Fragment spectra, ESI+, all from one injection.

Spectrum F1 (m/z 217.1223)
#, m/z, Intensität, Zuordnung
1, 69.0700, 14, C5H9+
2, 83.0856, 8, C6H11+
3, 97.1012, 28, C7H13+
4, 107.0856, 12, C8H11+
5, 111.0441, 14, C6H7O2+
6, 111.1168, 22, 
7, 125.0961, 52, C8H13O+ loss of C6H4O
8, 129.0547, 7, 
9, 135.0806, 12, C9H11O+ loss of C5H6O
10, 153.0910, 12, C9H13O2+ loss of C5H4
11, 155.0703, 34, 
12, 157.1224, 8, 
13, 171.1169, 42, C13H15+ loss of CH2O2
14, 173.0810, 43, 
15, 173.1325, 11, C13H17+ loss of CO2
16, 189.1274, 100, C13H17O+ loss of CO
17, 203.1278, 57, 
18, 217.1222, 8, precursor
Interpretation: The ion is C14H17O2+. Retention time: 19.0 min.

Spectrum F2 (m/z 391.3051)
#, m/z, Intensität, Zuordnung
1, 57.0702, 20, C4H9+
2, 69.0700, 23, C5H9+
3, 71.0857, 30, C5H11+
4, 81.0700, 25, C6H9+
5, 83.0855, 20, C6H11+
6, 95.0855, 31, C7H11+
7, 97.1012, 24, C7H13+
8, 109.1012, 26, C8H13+
9, 141.1271, 16, C9H17O+
10, 149.0234, 73, 
11, 155.1428, 18, C10H19O+
12, 161.1326, 18, C12H17+
13, 167.0339, 20, 
14, 245.2272, 35, C18H29+
15, 263.2371, 34, C18H31O+
16, 299.2579, 25, C18H35O3+ loss of C3H8O3
17, 355.2841, 100, C21H39O4+ loss of 2 H2O
18, 373.2950, 35, C21H41O5+ loss of H2O
Interpretation: Ion C21H43O6+, likely [M+H]+ of C21H42O6; structure open. Class: Fatty Acyls. Retention time: 19.1 min.

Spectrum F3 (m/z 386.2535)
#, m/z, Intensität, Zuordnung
1, 52.0396, 2, 
2, 59.0163, 2, 
3, 87.1161, 2, 
4, 109.1012, 100, C8H13+
5, 121.1010, 2, 
6, 127.1118, 64, C8H15O+
7, 135.1168, 3, 
8, 155.1068, 9, C9H15O2+
9, 173.1173, 39, C9H17O3+
10, 178.1470, 2, 
11, 179.1066, 14, C11H15O2+
12, 273.7964, 2, 
13, 351.2172, 5, C20H31O5+ loss of H2O + NH3
14, 369.2273, 43, C20H33O6+ loss of NH3
Interpretation: Ion C20H36NO6+, likely [M+NH4]+ of C20H32O6; structure open. Retention time: 19.2 min.

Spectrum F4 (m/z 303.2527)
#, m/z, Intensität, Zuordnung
1, 69.0699, 16, C5H9+
2, 81.0699, 21, C6H9+
3, 95.0855, 17, C7H11+
4, 97.1012, 15, C7H13+
5, 109.1013, 17, C8H13+
6, 121.1012, 17, 
7, 123.0805, 15, C8H11O+
8, 123.1169, 17, C9H15+
9, 133.1013, 24, C10H13+
10, 135.1168, 17, C10H15+
11, 137.0962, 17, C9H13O+
12, 147.1169, 15, C11H15+
13, 151.1120, 12, C10H15O+
14, 161.1326, 19, C12H17+
15, 175.1481, 16, 
16, 217.1953, 100, C16H25+ loss of CH10O4
17, 235.2059, 84, C16H27O+ loss of CH8O3
18, 267.2323, 20, C17H31O2+ loss of 2 H2O
Interpretation: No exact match. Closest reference: Acaranoic acid, CCCCCCCCCCC1CC(C(=O)O)C(C)C(=O)O1 ([M+CH3OH+H]+ 331.2479), shifted by -27.9949 (-CO). 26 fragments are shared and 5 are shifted. Ion C17H35O4+, neutral C16H30O3. The formula is firmer than the structure. Retention time: 19.3 min.

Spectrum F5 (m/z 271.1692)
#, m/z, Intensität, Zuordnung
1, 69.0700, 5, C5H9+
2, 83.0855, 5, C6H11+
3, 95.0855, 6, C7H11+
4, 97.0648, 5, C6H9O+
5, 97.1012, 4, C7H13+
6, 109.1013, 4, C8H13+
7, 111.0805, 55, C7H11O+
8, 133.1013, 5, C10H13+
9, 159.0807, 17, C11H11O+
10, 161.0962, 50, C11H13O+
11, 197.1326, 4, C15H17+ loss of C3H6O2
12, 211.1486, 15, C16H19+ loss of C2H4O2
13, 217.1954, 6, 
14, 225.1638, 11, C17H21+ loss of CH2O2
15, 227.1430, 20, C16H19O+ loss of C2H4O
16, 235.2059, 6, 
17, 253.1590, 11, C18H21O+ loss of H2O
18, 271.1694, 100, precursor
Interpretation: The ion is C18H23O2+. Retention time: 19.5 min.

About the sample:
Source given for the study: environmental samples
Study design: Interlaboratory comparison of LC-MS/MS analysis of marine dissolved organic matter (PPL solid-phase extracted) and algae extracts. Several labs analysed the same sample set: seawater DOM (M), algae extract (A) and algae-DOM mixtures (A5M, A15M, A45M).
Sample: extract: PPL solid-phase extraction; method: laboratory 24; material: algae extract
Project: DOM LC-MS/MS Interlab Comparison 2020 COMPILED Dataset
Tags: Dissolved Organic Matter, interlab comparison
